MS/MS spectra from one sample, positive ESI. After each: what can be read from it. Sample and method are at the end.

{"spectrum": "F1", "prec_mz": 189.1348, "precursor_charge": "1+", "collision_energy": 40, "ions": {"60.081": [254, "C3H10N+"],"84.081": [999, "C5H10N+"],"130.086": [568, "C6H12NO2+ (CH5N3 lost)"],"144.138": 37}}
Annotation: Composition C7H17N4O2+; not identified further. Retention time: 909 s.

{"spectrum": "F2", "prec_mz": 124.0393, "precursor_charge": "1+", "collision_energy": 40, "ions": {"58.916": 55,"83.060": 109,"96.044": [470, "C5H6NO+ (CO lost)"],"124.039": [999, "C6H6NO2+ precursor"]}}
Annotation: Likely formula C6H5NO2 ([M+H]+, ion C6H6NO2+). Retention time: 1134 s.
Chance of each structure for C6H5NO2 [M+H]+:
- Picolinic acid, O=C(O)c1ccccn1 (0.36)
- not listed (0.64)

{"spectrum": "F3", "prec_mz": 203.2231, "precursor_charge": "1+", "collision_energy": 40, "ions": {"58.065": [67, "C3H8N+"],"70.065": [186, "C4H8N+"],"71.060": 47,"72.081": [56, "C4H10N+"],"84.081": [123, "C5H10N+"],"88.087": 115,"112.112": 999,"115.087": 21,"116.071": 139,"129.139": [470, "C7H17N2+ from *CCCCNCCCN"],"158.129": 74}}
Annotation: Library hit: Spermine; C10H26N4; [M+H]+; NCCCNCCCCNCCCN. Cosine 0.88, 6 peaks. Retention time: 905 s.

{"spectrum": "F4", "prec_mz": 189.1596, "precursor_charge": "1+", "collision_energy": 40, "ions": {"60.081": [248, "C3H10N+"],"84.081": [999, "C5H10N+"],"130.086": [499, "C6H12NO2+ (C3H9N lost)"],"144.138": [41, "C8H18NO+ (CH3NO lost)"],"189.160": [126, "C9H21N2O2+ precursor"]}}
Annotation: Composition C9H21N2O2+; not identified further. Retention time: 915 s.

{"spectrum": "F5", "prec_mz": 246.1810, "precursor_charge": "1+", "collision_energy": 40, "ions": {"58.065": [170, "C3H8N+"],"60.081": [44, "C3H10N+"],"82.065": 25,"84.081": [53, "C5H10N+"],"100.076": [999, "C5H10NO+"],"117.102": [328, "C5H13N2O+"],"118.086": [72, "C5H12NO2+"],"127.087": 21,"128.071": 31,"169.097": 20,"170.081": 31,"246.181": [271, "C11H24N3O3+ precursor"]}}
Annotation: Likely formula C11H24N3O3 ([M]+, ion C11H24N3O3+). Class: Carboxylic acids and derivatives. Retention time: 918 s.
Chance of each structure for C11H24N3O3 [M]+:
- C[N+](C)(C)CC(=O)NCCCCC(N)C(=O)O (0.22)
- C[N+](C)(C)CC(=O)NC(CCCCN)C(=O)O (in silico) (0.12)
- not listed (0.66)

{"spectrum": "F6", "prec_mz": 124.0392, "precursor_charge": "1+", "collision_energy": 40, "ions": {"81.053": 73,"83.060": 180,"96.044": [500, "C5H6NO+ (CO lost)"],"107.060": 58,"124.039": [999, "C6H6NO2+ precursor"]}}
Annotation: Likely formula C6H5NO2 ([M+H]+, ion C6H6NO2+). Retention time: 1102 s.
Chance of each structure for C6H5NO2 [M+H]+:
- Isonicotinic acid, O=C(O)c1ccncc1 (0.30)
- Picolinic acid, O=C(O)c1ccccn1 (0.04)
- not listed (0.66)

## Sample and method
Organism listed for the study: Homo sapiens
MS platform: Thermo Q Exactive Plus Orbitrap
Preparation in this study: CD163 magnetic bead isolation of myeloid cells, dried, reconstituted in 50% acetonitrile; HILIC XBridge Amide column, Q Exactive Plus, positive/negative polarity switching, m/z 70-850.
Sample: material: Brain; chromatography: HILIC; Water''s Xbridge amide (100 x 3mm, 3.5 um)
Dataset: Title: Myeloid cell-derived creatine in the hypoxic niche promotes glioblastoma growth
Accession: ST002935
